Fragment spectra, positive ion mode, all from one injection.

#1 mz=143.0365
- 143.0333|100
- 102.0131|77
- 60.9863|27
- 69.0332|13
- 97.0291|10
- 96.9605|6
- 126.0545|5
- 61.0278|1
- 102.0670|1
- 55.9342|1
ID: No confident match or formula. Elutes at 4.3 min.

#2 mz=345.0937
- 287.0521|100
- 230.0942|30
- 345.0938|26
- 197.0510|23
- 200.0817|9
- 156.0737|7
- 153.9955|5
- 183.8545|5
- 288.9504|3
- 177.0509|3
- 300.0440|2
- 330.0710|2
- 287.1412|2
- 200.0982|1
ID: Not annotated. Elutes at 4.6 min.

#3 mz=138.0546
- 92.0498|100 (C6H6N+ loss of CH2O2)
- 120.0443|83 (C7H6NO+ loss of H2O)
- 81.9374|22
- 65.0382|17 (C5H5+ loss of C2H3NO2)
- 121.0846|4
- 49.9447|4
- 70.0641|3
- 92.1023|2
- 55.9356|1
- 121.9039|1
- 121.0981|1
- 82.0089|1
ID: Composition C7H8NO2+; not identified further. Class: Benzene and substituted derivatives. Elutes at 4.6 min.

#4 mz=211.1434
- 169.0975|100 (C8H13N2O2+ loss of C3H6)
- 211.1436|45 (C11H19N2O2+ precursor)
- 151.0856|28 (C8H11N2O+ loss of C3H8O)
- 82.0653|28 (C5H8N+ loss of C6H11NO2)
- 123.0919|27 (C7H11N2+ loss of C4H8O2)
- 137.0712|21 (C7H9N2O+ loss of C4H10O)
- 126.9669|13
- 83.0482|11 (C5H7O+ loss of C6H12N2O)
- 121.0908|9
- 93.0573|8
- 113.1074|7 (C6H13N2+ loss of C5H6O2)
- 110.0603|6 (C6H8NO+ loss of C5H11NO)
- 123.1222|5
- 151.9954|5
ID: C11H19N2O2+; most likely C11H18N2O2 as [M+H]+. No structure assigned. Elutes at 4.7 min.
Chance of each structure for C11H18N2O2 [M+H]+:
1-hydroxy-3-(2-methylpropyl)-6-propan-2-ylpyrazin-2-one, CC(C)Cc1ncc(C(C)C)n(O)c1=O, p=25%
1-hydroxy-6-(2-methylpropyl)-3-propan-2-ylpyrazin-2-one, CC(C)Cc1cnc(C(C)C)c(=O)n1O, p=19%
CC(C)Cc1ncc(C(C)CO)[nH]c1=O (in silico), p=3%
not listed, p=53%

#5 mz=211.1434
- 57.0700|100 (C4H9+ loss of C7H10N2O2)
- 82.0654|88 (C5H8N+ loss of C6H11NO2)
- 82.0406|52
- 70.0647|38 (C4H8N+ loss of C7H11NO2)
- 211.1460|34 (C11H19N2O2+ precursor)
- 138.1287|33
- 42.0328|24 (C2H4N+ loss of C9H15NO2)
- 110.0581|21
- 193.1338|18 (C11H17N2O+ loss of H2O)
- 98.0591|10 (C5H8NO+ loss of C6H11NO)
- 86.0954|8 (C5H12N+ loss of C6H7NO2)
- 138.1520|6
- 82.1089|3
ID: C11H19N2O2+; most likely C11H18N2O2 as [M+H]+. No structure assigned. Elutes at 4.3 min.
Chance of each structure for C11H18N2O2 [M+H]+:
Cyclo(proline-leucine), CC(C)CC1NC(=O)C2CCCN2C1=O, p=41%
CCCCN1CC(=O)N2CCCC2C1=O, p=3%
not listed, p=56%

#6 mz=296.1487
- 296.1490|100 (C15H22NO5+ precursor)
- 148.1108|64 (C10H14N+ loss of C5H8O5)
- 278.1387|40 (C15H20NO4+ loss of H2O)
- 166.1222|40 (C10H16NO+ loss of C5H6O4)
- 131.0845|28 (C10H11+ loss of C5H11NO5)
- 250.1423|26 (C14H20NO3+ loss of CH2O2)
- 44.0477|8
- 167.1220|5
- 248.1283|5 (C14H18NO3+ loss of CH4O2)
- 164.9852|4
- 279.1428|4
- 235.0031|3
- 166.9533|2
- 126.9555|1
ID: C15H22NO5+; most likely C15H21NO5 as [M+H]+. No structure assigned. Elutes at 4.5 min.

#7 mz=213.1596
- 102.0907|100 (C5H12NO+ loss of C6H9NO)
- 84.0805|72 (C5H10N+ loss of C6H11NO2)
- 57.0697|44 (C4H9+ loss of C7H12N2O2)
- 86.0959|27 (C5H12N+ loss of C6H9NO2)
- 213.1597|26 (C11H21N2O2+ precursor)
- 46.0281|22 (CH4NO+ loss of C10H17NO)
- 117.1016|21 (C5H13N2O+ loss of C6H8O)
- 41.0382|17 (C3H5+ loss of C8H16N2O2)
- 97.0651|14 (C6H9O+ loss of C5H12N2O)
- 55.0538|13 (C4H7+ loss of C7H14N2O2)
- 167.1188|12
- 83.0688|11
- 58.0713|11
- 85.0821|10
ID: Composition C11H21N2O2+; not identified further. Elutes at 4.4 min.

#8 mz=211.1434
- 95.0591|100 (C5H7N2+ loss of C6H12O2)
- 42.0326|92
- 44.0484|89 (C2H6N+ loss of C9H13NO2)
- 84.0307|86
- 58.0660|52 (C3H8N+ loss of C8H11NO2)
- 56.9642|45
- 57.0693|37 (C4H9+ loss of C7H10N2O2)
- 55.0540|37 (C4H7+ loss of C7H12N2O2)
- 82.0651|29 (C5H8N+ loss of C6H11NO2)
- 77.0376|24 (C6H5+ loss of C5H14N2O2)
- 154.0750|21
- 70.0650|21 (C4H8N+ loss of C7H11NO2)
- 123.0607|18
- 179.0522|9
ID: C11H19N2O2+; most likely C11H18N2O2 as [M+H]+. No structure assigned. Elutes at 4.3 min.
Chance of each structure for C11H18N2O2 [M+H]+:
Cyclo(proline-leucine), CC(C)CC1NC(=O)C2CCCN2C1=O, p=7%
1-hydroxy-6-(2-methylpropyl)-3-propan-2-ylpyrazin-2-one, CC(C)Cc1cnc(C(C)C)c(=O)n1O, p=5%
not listed, p=88%

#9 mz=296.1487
- 91.0538|100 (C7H7+)
- 131.0854|33 (C10H11+ loss of C5H11NO5)
- 85.0276|22 (C4H5O2+)
- 148.1109|13 (C10H14N+ loss of C5H8O5)
- 44.0483|10 (C2H6N+)
- 57.0324|7 (C3H5O+)
- 44.9967|6 (CHO2+)
- 129.0699|4 (C10H9+ loss of C5H13NO5)
- 84.0811|3
- 103.0522|3
- 81.9593|3
- 116.0600|2
- 92.0565|2
- 79.0534|2
ID: C15H22NO5+; most likely C15H21NO5 as [M+H]+. No structure assigned. Elutes at 4.5 min.

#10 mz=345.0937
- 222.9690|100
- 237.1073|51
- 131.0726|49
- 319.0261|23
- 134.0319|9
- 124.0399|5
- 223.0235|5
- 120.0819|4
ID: Not annotated. Elutes at 4.6 min.

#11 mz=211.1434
- 68.0493|100 (C4H6N+ loss of C7H13NO2)
- 42.0336|61 (C2H4N+ loss of C9H15NO2)
- 95.0590|53
- 80.0579|42
- 137.0702|38 (C7H9N2O+ loss of C4H10O)
- 82.0650|37 (C5H8N+ loss of C6H11NO2)
- 107.0588|32
- 55.0537|23 (C4H7+ loss of C7H12N2O2)
- 122.0604|22 (C7H8NO+ loss of C4H11NO)
- 81.0442|22 (C4H5N2+ loss of C7H14O2)
- 123.0921|21 (C7H11N2+ loss of C4H8O2)
- 82.0494|16
- 109.0751|15 (C6H9N2+ loss of C5H10O2)
- 41.0375|14 (C3H5+ loss of C8H14N2O2)
ID: C11H19N2O2+; most likely C11H18N2O2 as [M+H]+. No structure assigned. Elutes at 4.7 min.

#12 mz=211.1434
- 57.0697|100 (C4H9+ loss of C7H10N2O2)
- 70.0649|73 (C4H8N+ loss of C7H11NO2)
- 110.0599|37 (C6H8NO+ loss of C5H11NO)
- 82.0652|27 (C5H8N+ loss of C6H11NO2)
- 138.1280|19 (C9H16N+ loss of C2H3NO2)
- 211.1422|14 (C11H19N2O2+ precursor)
- 86.0956|13 (C5H12N+ loss of C6H7NO2)
- 41.0376|12 (C3H5+ loss of C8H14N2O2)
- 98.0592|10 (C5H8NO+ loss of C6H11NO)
- 154.0735|10
- 114.0912|9 (C6H12NO+ loss of C5H7NO)
- 69.0697|6 (C5H9+ loss of C6H10N2O2)
- 183.1488|6 (C10H19N2O+ loss of CO)
- 111.0708|5
ID: C11H19N2O2+; most likely C11H18N2O2 as [M+H]+. No structure assigned. Elutes at 4.4 min.
Chance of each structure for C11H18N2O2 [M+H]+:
Cyclo(proline-leucine), CC(C)CC1NC(=O)C2CCCN2C1=O, p=46%
CC(C)(C)C1NC(=O)C2CCCN2C1=O, p=11%
3-tert-butyl-6-cyclopropylpiperazine-2,5-dione, CC(C)(C)C1NC(=O)C(C2CC2)NC1=O, p=6%
not listed, p=37%

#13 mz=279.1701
- 44.0487|100 (C2H6N+)
- 120.0805|78 (C8H10N+ loss of C7H13NO3)
- 86.0961|64 (C5H12N+ loss of C10H11NO3)
- 43.0533|56 (C3H7+)
- 103.0530|48 (C8H7+ loss of C7H16N2O3)
- 41.0379|29 (C3H5+)
- 43.0183|18
- 191.0683|18
- 73.0075|4
- 120.1231|2
- 118.0639|2
- 219.2776|1
ID: Tentative: H-Leu-Phe-OH (C15H22N2O3, [M+H]+), c1cccc(CC(NC(=O)C(N)CC(C)C)C(=O)O)c1, or a close isomer. Elutes at 4.2 min.

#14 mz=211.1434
- 110.0590|100 (C6H8NO+ loss of C5H11NO)
- 57.0694|100 (C4H9+ loss of C7H10N2O2)
- 211.1440|85 (C11H19N2O2+ precursor)
- 193.1325|59 (C11H17N2O+ loss of H2O)
- 127.0859|55 (C6H11N2O+ loss of C5H8O)
- 85.0637|40 (C5H9O+ loss of C6H10N2O)
- 86.0953|8 (C5H12N+ loss of C6H7NO2)
- 82.0632|8
- 70.0635|7
- 41.0370|7
- 94.0636|6
- 111.0049|6
- 109.0759|6 (C6H9N2+ loss of C5H10O2)
- 132.0799|4
ID: C11H19N2O2+; most likely C11H18N2O2 as [M+H]+. No structure assigned. Elutes at 4.5 min.

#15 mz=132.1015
- 96.0805|100 (C6H10N+ loss of 2 H2O)
- 100.9313|65
- 86.0955|54 (C5H12N+ loss of CH2O2)
- 45.0334|52 (C2H5O+ loss of C4H9NO)
- 132.1010|45 (C6H14NO2+ precursor)
- 86.0586|43
- 43.0536|41 (C3H7+ loss of C3H7NO2)
- 42.0334|39 (C2H4N+ loss of C4H10O2)
- 46.9864|23
- 59.0469|23
- 113.9554|14
- 68.0486|11 (C4H6N+ loss of C2H8O2)
- 72.0803|8 (C4H10N+ loss of C2H4O2)
- 100.9796|3
ID: C6H14NO2+; most likely C6H13NO2 as [M+H]+. No structure assigned. Elutes at 4.2 min.

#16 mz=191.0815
- 54.0332|100 (C3H4N+ loss of C7H7NO2)
- 65.0382|80 (C5H5+ loss of C5H6N2O2)
- 77.0383|64 (C6H5+ loss of C4H6N2O2)
- 92.0489|62 (C6H6N+ loss of C4H5NO2)
- 102.0331|24 (C7H4N+ loss of C3H7NO2)
- 173.0706|16 (C10H9N2O+ loss of H2O)
- 130.0648|12 (C9H8N+ loss of CH3NO2)
- 130.0273|12
- 103.0534|11 (C8H7+ loss of C2H4N2O2)
- 104.0497|11 (C7H6N+ loss of C3H5NO2)
- 120.0435|10 (C7H6NO+ loss of C3H5NO)
- 116.0487|10
- 105.0337|8 (C7H5O+ loss of C3H6N2O)
- 129.0448|8 (C8H5N2+ loss of C2H6O2)
ID: Tentative: 2-[(1S)-1-hydroxyethyl]-1H-quinazolin-4-one (C10H10N2O2, [M+H]+), CC(O)c1nc(=O)c2ccccc2[nH]1, or a close isomer. Elutes at 4.0 min.

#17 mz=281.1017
- 43.0170|100 (C2H3O+)
- 163.0748|65 (C10H11O2+ loss of C4H6O4)
- 149.0603|62 (C9H9O2+ loss of C5H8O4)
- 115.0536|39 (C9H7+ loss of C5H10O6)
- 77.0373|26 (C6H5+)
- 41.0390|24 (C3H5+)
- 144.0552|24
- 171.0436|24 (C11H7O2+ loss of C3H10O4)
- 68.9968|23 (C3HO2+)
- 143.0492|22 (C10H7O+ loss of C4H10O5)
- 159.0799|21 (C11H11O+ loss of C3H6O5)
- 127.0529|21 (C10H7+ loss of C4H10O6)
- 221.0437|21 (C11H9O5+ loss of C3H8O)
- 190.0619|20 (C11H10O3+•)
ID: C14H17O6+; most likely C14H16O6 as [M+H]+. No structure assigned. Elutes at 4.7 min.
Chance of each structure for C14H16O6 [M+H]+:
Pestalasin c, COc1cc(OC)c2oc(=O)c(CC(O)CO)cc2c1, p=4%
Zhepeiresinol, COc1cc(C2OCC3C(=O)OCC32)cc(OC)c1O, p=4%
COC(=O)C(C(=O)OC)C1CC(O)Oc2ccccc21, p=3%
not listed, p=89%

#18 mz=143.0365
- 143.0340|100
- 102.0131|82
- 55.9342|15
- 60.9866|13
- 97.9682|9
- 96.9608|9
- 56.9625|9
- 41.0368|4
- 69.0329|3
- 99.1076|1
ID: Unknown. Elutes at 4.5 min.

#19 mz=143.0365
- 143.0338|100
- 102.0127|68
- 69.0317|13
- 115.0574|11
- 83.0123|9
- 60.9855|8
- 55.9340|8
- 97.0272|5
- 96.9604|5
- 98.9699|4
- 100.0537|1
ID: Not annotated. Elutes at 4.4 min.

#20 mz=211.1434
- 211.1441|100 (C11H19N2O2+ precursor)
- 193.1337|74 (C11H17N2O+ loss of H2O)
- 57.0695|56 (C4H9+ loss of C7H10N2O2)
- 110.0593|21 (C6H8NO+ loss of C5H11NO)
- 127.0852|16 (C6H11N2O+ loss of C5H8O)
- 85.0637|15 (C5H9O+ loss of C6H10N2O)
- 84.0808|8 (C5H10N+ loss of C6H9NO2)
- 192.2381|5
- 151.0851|4
- 193.9282|1
- 194.8582|1
- 96.9589|1
ID: C11H19N2O2+; most likely C11H18N2O2 as [M+H]+. No structure assigned. Elutes at 4.5 min.

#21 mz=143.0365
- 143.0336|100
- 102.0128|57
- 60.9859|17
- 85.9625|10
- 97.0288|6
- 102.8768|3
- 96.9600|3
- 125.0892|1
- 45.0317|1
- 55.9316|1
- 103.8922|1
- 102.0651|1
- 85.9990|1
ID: Unknown. Elutes at 4.7 min.

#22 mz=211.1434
- 57.0692|100 (C4H9+ loss of C7H10N2O2)
- 138.1276|18 (C9H16N+ loss of C2H3NO2)
- 96.9604|15
- 70.0649|11 (C4H8N+ loss of C7H11NO2)
- 110.0603|8 (C6H8NO+ loss of C5H11NO)
- 57.9128|6
- 165.1034|5
- 194.1360|5
- 106.0660|2
ID: Composition C11H19N2O2+; not identified further. Elutes at 4.2 min.

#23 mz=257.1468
- 140.0688|100 (C5H11NNaO2+ loss of C5H11NO2)
- 52.9992|79 (CH2NaO+)
- 96.0782|60 (C4H11NNa+ loss of C6H11NO4)
- 44.0492|31 (C2H6N+)
- 81.0539|7
- 140.1207|3
ID: Composition C10H22N2NaO4+; not identified further. Elutes at 4.3 min.

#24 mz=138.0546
- 92.0494|100 (C6H6N+ loss of CH2O2)
- 120.0440|86 (C7H6NO+ loss of H2O)
- 65.0382|15 (C5H5+ loss of C2H3NO2)
- 81.9370|10
- 95.0735|3
- 91.0566|3
- 102.0130|2
- 120.0853|2
- 92.0990|2
- 72.9364|1
- 91.8669|1
ID: Composition C7H8NO2+; not identified further. Class: Benzene and substituted derivatives. Elutes at 4.6 min.

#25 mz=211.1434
- 57.0694|100 (C4H9+ loss of C7H10N2O2)
- 82.0651|78 (C5H8N+ loss of C6H11NO2)
- 193.1335|58 (C11H17N2O+ loss of H2O)
- 165.1018|46 (C9H13N2O+ loss of C2H6O)
- 41.0378|34 (C3H5+ loss of C8H14N2O2)
- 151.0860|27 (C8H11N2O+ loss of C3H8O)
- 110.0597|19 (C6H8NO+ loss of C5H11NO)
- 152.0934|14 (C8H12N2O+•)
- 160.0982|14 (C10H12N2+•)
- 123.0919|11 (C7H11N2+ loss of C4H8O2)
- 86.0954|11 (C5H12N+ loss of C6H7NO2)
- 150.1124|10
- 182.0662|9
- 175.1209|7
ID: C11H19N2O2+; most likely C11H18N2O2 as [M+H]+. No structure assigned. Elutes at 4.5 min.

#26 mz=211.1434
- 57.0693|100 (C4H9+ loss of C7H10N2O2)
- 110.0600|32 (C6H8NO+ loss of C5H11NO)
- 82.0645|22 (C5H8N+ loss of C6H11NO2)
- 41.0376|21 (C3H5+ loss of C8H14N2O2)
- 193.1335|16 (C11H17N2O+ loss of H2O)
- 151.0855|12 (C8H11N2O+ loss of C3H8O)
- 84.0805|8 (C5H10N+ loss of C6H9NO2)
- 175.1215|7 (C11H15N2+ loss of 2 H2O)
- 154.0747|7
- 125.9636|6
- 67.0526|6
- 67.0405|6
- 165.1037|6
- 138.1277|6 (C9H16N+ loss of C2H3NO2)
ID: C11H19N2O2+; most likely C11H18N2O2 as [M+H]+. No structure assigned. Elutes at 4.5 min.

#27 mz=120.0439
- 65.0383|100 (C5H5+ loss of C2HNO)
- 77.0367|36
- 58.0636|28
- 60.0645|16
- 77.0842|2
- 65.0884|2
ID: Composition C7H6NO+; not identified further. Elutes at 4.6 min.

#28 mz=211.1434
- 57.0696|100 (C4H9+ loss of C7H10N2O2)
- 110.0602|52 (C6H8NO+ loss of C5H11NO)
- 82.0660|25 (C5H8N+ loss of C6H11NO2)
- 41.0378|17 (C3H5+ loss of C8H14N2O2)
- 85.0651|14 (C5H9O+ loss of C6H10N2O)
- 127.0842|10
- 137.0703|9 (C7H9N2O+ loss of C4H10O)
- 114.0915|8 (C6H12NO+ loss of C5H7NO)
- 86.0958|8 (C5H12N+ loss of C6H7NO2)
- 72.0445|7 (C3H6NO+ loss of C8H13NO)
- 153.1021|7 (C8H13N2O+ loss of C3H6O)
- 65.0378|7 (C5H5+ loss of C6H14N2O2)
- 67.0408|6
- 62.0586|6
ID: C11H19N2O2+; most likely C11H18N2O2 as [M+H]+. No structure assigned. Elutes at 4.5 min.

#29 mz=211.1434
- 193.1335|100 (C11H17N2O+ loss of H2O)
- 57.0696|77 (C4H9+ loss of C7H10N2O2)
- 211.1434|73 (C11H19N2O2+ precursor)
- 127.0858|37 (C6H11N2O+ loss of C5H8O)
- 110.0603|33 (C6H8NO+ loss of C5H11NO)
- 151.0860|13 (C8H11N2O+ loss of C3H8O)
- 85.0641|12 (C5H9O+ loss of C6H10N2O)
- 41.0385|10 (C3H5+ loss of C8H14N2O2)
- 67.0407|10
- 194.1391|7
- 156.0334|5
- 82.0646|5 (C5H8N+ loss of C6H11NO2)
- 152.0939|5
- 165.1006|4
ID: C11H19N2O2+; most likely C11H18N2O2 as [M+H]+. No structure assigned. Elutes at 4.5 min.

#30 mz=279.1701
- 44.0494|100 (C2H6N+)
- 43.0535|75 (C3H7+)
- 120.0809|36 (C8H10N+ loss of C7H13NO3)
- 86.0977|27
- 93.0708|20
- 41.0383|17 (C3H5+)
- 103.0545|11 (C8H7+ loss of C7H16N2O3)
- 77.0368|8
- 190.0603|7
- 200.9146|6
- 56.0478|4
- 153.9742|3
- 156.8908|3
- 264.0781|2
ID: C15H22N2O3, [M+H]+: H-Leu-Phe-OH or an isomer (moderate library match). CC(C)CC(N)C(=O)NC(Cc1ccccc1)C(=O)O. Elutes at 4.1 min.

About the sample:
Organism or sample type: Aspergillus section Flavi
Instrument: Agilent Quadrupole Time-of-Flight LC/MS
Material: agar culture plugs
Medium: Czapek yeast agar (CYA)
Time: 7 days
Extract: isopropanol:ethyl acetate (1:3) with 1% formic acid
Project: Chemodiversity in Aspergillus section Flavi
